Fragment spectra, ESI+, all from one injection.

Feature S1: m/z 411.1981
411.200	999 = precursor,
409.218	194,
409.155	17,
405.156	31,
395.367	15,
388.128	17,
352.180	42,
351.178	244 = C17H28NaO6+ loss of C2H4O2,
349.198	70 = C18H30NaO5+ loss of CH2O3,
307.139	16 = C13H23O8+,
291.157	80 = C15H24NaO4+,
279.216	16,
231.145	16,
189.169	20,
183.104	15,
149.133	189 = C11H17+,
126.134	19,
121.102	23 = C9H13+,
107.086	65 = C8H11+,
93.068	17,
83.013	18 = C4H3O2+,
79.053	27
Best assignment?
Likely formula C19H32O8 ([M+Na]+, ion C19H32NaO8+). Eluted at 5.2 min.

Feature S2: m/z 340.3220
340.320	999 = precursor,
321.324	102,
304.309	90,
303.299	144,
296.168	82,
229.808	50,
205.195	58,
177.102	46,
167.139	116,
151.147	96,
149.128	58,
141.160	66,
139.103	54,
135.015	62,
102.091	763 = C5H12NO+,
101.063	58,
97.103	76,
97.065	124 = C6H9O+,
95.087	38,
85.095	86,
84.080	116 = C5H10N+,
83.085	44
What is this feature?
Ion formula C21H42NO2+; adduct and structure open. Eluted at 7.5 min.

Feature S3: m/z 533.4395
531.364	100,
523.392	43,
407.302	41 = C21H43O7+,
389.259	53,
341.330	46,
340.333	262,
339.325	999 = C22H43O2+,
299.316	52,
282.279	121,
244.167	46,
234.178	68,
233.175	90 = C12H25O4+,
227.201	141 = C14H27O2+,
198.910	51,
195.141	45,
186.120	83,
175.133	88 = C9H19O3+,
157.109	43,
117.091	253 = C6H13O2+,
108.085	65,
89.061	66,
87.044	40
What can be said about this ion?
Likely formula C30H60O7 ([M+H]+, ion C30H61O7+). Eluted at 8.7 min.
Structure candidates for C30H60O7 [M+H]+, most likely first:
  15% CCCCCCCCCCCCCCCCCCCC(=O)OCCOCCOCCOCCOCCO (in silico)
  85% other

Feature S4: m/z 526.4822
523.434	63,
510.483	106,
509.479	250,
508.472	602 = C32H62NO3+ loss of H2O,
492.464	54,
491.458	96,
490.462	306 = C32H60NO2+ loss of 2 H2O,
479.458	47,
478.467	75,
279.260	42,
258.246	43,
255.250	91,
254.248	175 = C16H32NO+,
242.277	44,
237.242	258,
236.237	999 = C16H30N+,
227.195	39,
224.236	344,
210.220	39,
109.100	42 = C8H13+,
97.103	45,
79.054	42 = C6H7+
Which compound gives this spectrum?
Ion formula C32H64NO4+; adduct and structure open. Eluted at 9.0 min.

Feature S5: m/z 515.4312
513.453	78,
513.371	61,
512.506	149,
435.353	73,
385.321	66,
300.805	71,
267.178	157,
261.170	56 = C13H25O5+,
255.213	56,
239.279	71,
228.210	73,
227.201	999 = C14H27O2+,
199.172	61,
190.905	78,
161.043	59,
157.121	61,
142.028	56,
136.063	69,
99.010	61,
98.982	76,
84.042	115,
81.068	69
Identity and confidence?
Ion formula C30H59O6+; adduct and structure open. Eluted at 9.3 min.
Structure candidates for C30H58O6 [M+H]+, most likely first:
  14% 2-[2-(2-dodecanoyloxyethoxy)ethoxy]ethyl dodecanoate, CCCCCCCCCCCC(=O)OCCOCCOCCOC(=O)CCCCCCCCCCC
  3% CCCCCC(CC)C(CC)C(=O)OCCOCCOCCOC(=O)C(CC)C(CC)CCCCC
  83% other

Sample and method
Organism: Homo sapiens
Instrument: maXis impact HD
Method: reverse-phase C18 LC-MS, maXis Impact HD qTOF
Extract: 90% ethanol-water
Material: stool (fecal swab)
Dataset: American Gut Phase 1 - Metabolomics
MassIVE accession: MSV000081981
